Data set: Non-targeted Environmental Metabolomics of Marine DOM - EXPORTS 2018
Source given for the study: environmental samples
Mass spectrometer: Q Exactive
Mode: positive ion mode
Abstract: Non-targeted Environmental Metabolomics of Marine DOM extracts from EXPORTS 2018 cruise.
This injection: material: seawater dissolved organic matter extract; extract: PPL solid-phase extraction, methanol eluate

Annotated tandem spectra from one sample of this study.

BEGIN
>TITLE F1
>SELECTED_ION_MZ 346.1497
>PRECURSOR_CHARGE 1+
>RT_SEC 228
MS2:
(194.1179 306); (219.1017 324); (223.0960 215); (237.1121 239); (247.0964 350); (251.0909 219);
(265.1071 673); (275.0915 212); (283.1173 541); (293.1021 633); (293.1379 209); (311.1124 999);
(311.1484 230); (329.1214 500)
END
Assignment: Composition C15H24NO8+; not identified further. (p = 1.00).
Assigned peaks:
194.1179 C11H16NO2+
219.1017 C13H15O3+
223.0960 C12H15O4+
237.1121 C13H17O4+
247.0964 C14H15O4+ loss of CH9NO4
251.0909 C13H15O5+ loss of C2H9NO3
265.1071 C14H17O5+ loss of CH7NO3
275.0915 C15H15O5+ loss of H9NO3
283.1173 C14H19O6+ loss of CH5NO2
293.1021 C15H17O6+ loss of 2 H2O + NH3
311.1124 C15H19O7+ loss of H2O + NH3

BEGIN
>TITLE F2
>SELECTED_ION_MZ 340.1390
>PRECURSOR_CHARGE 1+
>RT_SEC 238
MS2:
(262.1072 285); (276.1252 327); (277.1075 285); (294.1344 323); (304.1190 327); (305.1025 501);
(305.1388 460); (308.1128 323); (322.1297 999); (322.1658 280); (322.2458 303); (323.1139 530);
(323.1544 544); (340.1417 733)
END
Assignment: Composition C16H22NO7+; not identified further. (p = 1.00).
Assigned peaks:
262.1072 C14H16NO4+ loss of C2H6O3
277.1075 C15H17O5+ loss of CH5NO2
294.1344 C15H20NO5+ loss of CH2O2
304.1190 C16H18NO5+ loss of 2 H2O
305.1025 C16H17O6+ loss of H2O + NH3
308.1128 C15H18NO6+ loss of CH4O
322.1297 C16H20NO6+ loss of H2O
340.1417 C16H22NO7+ (precursor)

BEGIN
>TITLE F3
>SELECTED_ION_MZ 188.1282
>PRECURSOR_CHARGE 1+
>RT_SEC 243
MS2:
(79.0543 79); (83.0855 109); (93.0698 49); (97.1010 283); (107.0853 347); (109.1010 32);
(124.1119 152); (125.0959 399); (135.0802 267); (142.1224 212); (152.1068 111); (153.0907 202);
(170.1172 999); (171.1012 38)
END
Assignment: Likely formula C9H17NO3 ([M+H]+, ion C9H18NO3+). (p = 0.98).
Assigned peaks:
79.0543 C6H7+
83.0855 C6H11+
93.0698 C7H9+ loss of C2H9NO3
97.1010 C7H13+ loss of C2H5NO3
107.0853 C8H11+ loss of CH7NO3
124.1119 C8H14N+ loss of CH2O2 + H2O
125.0959 C8H13O+ loss of CH5NO2
135.0802 C9H11O+ loss of 2 H2O + NH3
142.1224 C8H16NO+ loss of CH2O2
152.1068 C9H14NO+ loss of 2 H2O
153.0907 C9H13O2+ loss of H2O + NH3
170.1172 C9H16NO2+ loss of H2O
Candidates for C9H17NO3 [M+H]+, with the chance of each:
9-amino-9-oxononanoic acid, NC(=O)CCCCCCCC(=O)O 0.33
8-amino-7-oxononanoic acid, CC(N)C(=O)CCCCCC(=O)O 0.07
8-amino-2-methyl-8-oxooctanoic acid, CC(CCCCCC(N)=O)C(=O)O 0.05
something else 0.55

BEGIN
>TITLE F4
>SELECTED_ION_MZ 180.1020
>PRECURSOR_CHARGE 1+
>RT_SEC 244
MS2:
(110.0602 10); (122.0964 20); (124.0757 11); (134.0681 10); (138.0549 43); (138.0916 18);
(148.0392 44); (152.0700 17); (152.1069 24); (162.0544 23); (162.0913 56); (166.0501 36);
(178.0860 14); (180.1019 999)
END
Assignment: Composition C10H14NO2+; not identified further. (p = 0.98).
Assigned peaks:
110.0602 C6H8NO+ loss of C4H6O
122.0964 C8H12N+ loss of C2H2O2
124.0757 C7H10NO+ loss of C3H4O
138.0549 C7H8NO2+ loss of C3H6
138.0916 C8H12NO+ loss of C2H2O
152.0700 C8H10NO2+ loss of C2H4
152.1069 C9H14NO+ loss of CO
162.0913 C10H12NO+ loss of H2O
180.1019 C10H14NO2+ (precursor)

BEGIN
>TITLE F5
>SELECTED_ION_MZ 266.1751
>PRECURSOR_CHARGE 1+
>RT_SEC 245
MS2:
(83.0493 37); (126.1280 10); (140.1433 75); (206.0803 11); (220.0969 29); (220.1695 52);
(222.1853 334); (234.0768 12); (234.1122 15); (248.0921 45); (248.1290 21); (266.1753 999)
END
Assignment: Composition C15H24NO3+; not identified further. (p = 0.99).
Assigned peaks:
83.0493 C5H7O+
140.1433 C9H18N+
220.1695 C14H22NO+ loss of CH2O2
222.1853 C14H24NO+ loss of CO2
266.1753 C15H24NO3+ (precursor)

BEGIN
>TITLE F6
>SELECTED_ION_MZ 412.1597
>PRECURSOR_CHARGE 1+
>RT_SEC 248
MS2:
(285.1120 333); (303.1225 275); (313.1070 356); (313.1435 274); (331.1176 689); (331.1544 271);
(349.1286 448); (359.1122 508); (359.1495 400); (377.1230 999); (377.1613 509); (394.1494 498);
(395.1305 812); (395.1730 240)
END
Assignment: Composition C19H26NO9+; not identified further. (p = 0.99).
Assigned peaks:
285.1120 C17H17O4+
303.1225 C17H19O5+
313.1070 C18H17O5+ loss of CH9NO4
331.1176 C18H19O6+ loss of CH7NO3
349.1286 C18H21O7+ loss of CH5NO2
359.1122 C19H19O7+ loss of 2 H2O + NH3
377.1230 C19H21O8+ loss of H2O + NH3
394.1494 C19H24NO8+ loss of H2O

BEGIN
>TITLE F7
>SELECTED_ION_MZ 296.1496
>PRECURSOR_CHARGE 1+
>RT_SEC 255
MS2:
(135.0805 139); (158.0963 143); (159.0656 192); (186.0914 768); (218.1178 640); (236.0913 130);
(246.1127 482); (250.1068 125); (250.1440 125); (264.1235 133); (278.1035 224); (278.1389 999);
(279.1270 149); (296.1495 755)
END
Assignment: Likely formula C15H21NO5 ([M+H]+, ion C15H22NO5+). Class: Carboxylic acids and derivatives. (p = 0.98).
Assigned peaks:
135.0805 C9H11O+
158.0963 C11H12N+
159.0656 C7H11O4+
186.0914 C12H12NO+
218.1178 C13H16NO2+ loss of C2H6O3
236.0913 C12H14NO4+ loss of C3H8O
246.1127 C14H16NO3+ loss of CH6O2
250.1068 C13H16NO4+ loss of C2H6O
250.1440 C14H20NO3+ loss of CH2O2
264.1235 C14H18NO4+ loss of CH4O
278.1389 C15H20NO4+ loss of H2O
296.1495 C15H22NO5+ (precursor)

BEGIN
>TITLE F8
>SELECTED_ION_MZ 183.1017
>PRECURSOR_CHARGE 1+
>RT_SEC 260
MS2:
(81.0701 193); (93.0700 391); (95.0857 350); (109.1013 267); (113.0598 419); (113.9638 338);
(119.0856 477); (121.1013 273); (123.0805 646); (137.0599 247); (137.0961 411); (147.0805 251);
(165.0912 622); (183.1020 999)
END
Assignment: Composition C10H15O3+; not identified further. (p = 1.00).
Assigned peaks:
81.0701 C6H9+
93.0700 C7H9+ loss of C3H6O3
95.0857 C7H11+ loss of C3H4O3
109.1013 C8H13+ loss of C2H2O3
113.0598 C6H9O2+ loss of C4H6O
119.0856 C9H11+ loss of CH2O2 + H2O
121.1013 C9H13+ loss of CH2O3
137.0599 C8H9O2+ loss of C2H6O
137.0961 C9H13O+ loss of CH2O2
147.0805 C10H11O+ loss of 2 H2O
165.0912 C10H13O2+ loss of H2O
183.1020 C10H15O3+ (precursor)

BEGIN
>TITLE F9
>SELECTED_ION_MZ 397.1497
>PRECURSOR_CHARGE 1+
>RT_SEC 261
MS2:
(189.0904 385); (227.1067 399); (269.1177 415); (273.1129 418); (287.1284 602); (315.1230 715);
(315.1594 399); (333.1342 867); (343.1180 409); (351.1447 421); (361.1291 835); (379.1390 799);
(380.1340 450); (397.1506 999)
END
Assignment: Composition C19H25O9+; not identified further. (p = 1.00).
Assigned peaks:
189.0904 C12H13O2+
227.1067 C15H15O2+
269.1177 C17H17O3+
273.1129 C16H17O4+
287.1284 C17H19O4+
315.1230 C18H19O5+ loss of CH6O4
333.1342 C18H21O6+ loss of CH2O2 + H2O
343.1180 C19H19O6+ loss of 3 H2O
351.1447 C18H23O7+ loss of CH2O2
361.1291 C19H21O7+ loss of 2 H2O
379.1390 C19H23O8+ loss of H2O
397.1506 C19H25O9+ (precursor)

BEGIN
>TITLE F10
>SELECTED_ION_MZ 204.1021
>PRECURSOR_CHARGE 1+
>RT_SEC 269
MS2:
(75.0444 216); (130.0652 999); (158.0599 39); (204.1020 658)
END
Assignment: Composition C12H14NO2+; not identified further. (p = 0.99).
Assigned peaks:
75.0444 C3H7O2+
130.0652 C9H8N+ loss of C3H6O2
204.1020 C12H14NO2+ (precursor)

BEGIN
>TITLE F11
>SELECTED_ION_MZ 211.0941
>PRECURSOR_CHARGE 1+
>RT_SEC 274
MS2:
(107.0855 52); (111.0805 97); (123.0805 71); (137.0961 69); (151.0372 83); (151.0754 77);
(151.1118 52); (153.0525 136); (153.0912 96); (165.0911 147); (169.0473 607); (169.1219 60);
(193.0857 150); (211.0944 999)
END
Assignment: Likely formula C9H16O4 ([M+Na]+, ion C9H16NaO4+). (p = 0.97).
Assigned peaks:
107.0855 C8H11+
111.0805 C7H11O+
137.0961 C9H13O+ loss of H3NaO3
151.0372 C6H8NaO3+ loss of C3H8O
151.0754 C9H11O2+ loss of H5NaO2
153.0525 C6H10NaO3+ loss of C3H6O
153.0912 C9H13O2+ loss of H3NaO2
169.0473 C6H10NaO4+ loss of C3H6
211.0944 C9H16NaO4+ (precursor)

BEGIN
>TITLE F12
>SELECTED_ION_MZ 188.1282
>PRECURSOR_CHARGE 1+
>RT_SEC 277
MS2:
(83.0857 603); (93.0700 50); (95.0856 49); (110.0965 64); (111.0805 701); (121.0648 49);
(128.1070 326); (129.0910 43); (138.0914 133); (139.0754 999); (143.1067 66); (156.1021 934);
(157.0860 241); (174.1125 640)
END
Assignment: Likely formula C9H17NO3 ([M+H]+, ion C9H18NO3+). Class: Fatty Acyls. (p = 0.93).
Assigned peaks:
83.0857 C6H11+
93.0700 C7H9+ loss of C2H9NO3
95.0856 C7H11+ loss of C2H7NO3
110.0965 C7H12N+ loss of C2H6O3
111.0805 C7H11O+ loss of C2H7NO2
121.0648 C8H9O+ loss of CH9NO2
128.1070 C7H14NO+ loss of C2H4O2
129.0910 C7H13O2+ loss of C2H5NO
138.0914 C8H12NO+ loss of CH6O2
139.0754 C8H11O2+ loss of CH7NO
143.1067 C8H15O2+ loss of CH3NO
156.1021 C8H14NO2+ loss of CH4O
157.0860 C8H13O3+ loss of CH5N
174.1125 C8H16NO3+ loss of CH2
Candidates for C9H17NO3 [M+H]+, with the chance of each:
methyl 8-amino-8-oxooctanoate, COC(=O)CCCCCCC(N)=O 0.35
9-amino-9-oxononanoic acid, NC(=O)CCCCCCCC(=O)O 0.04
something else 0.61
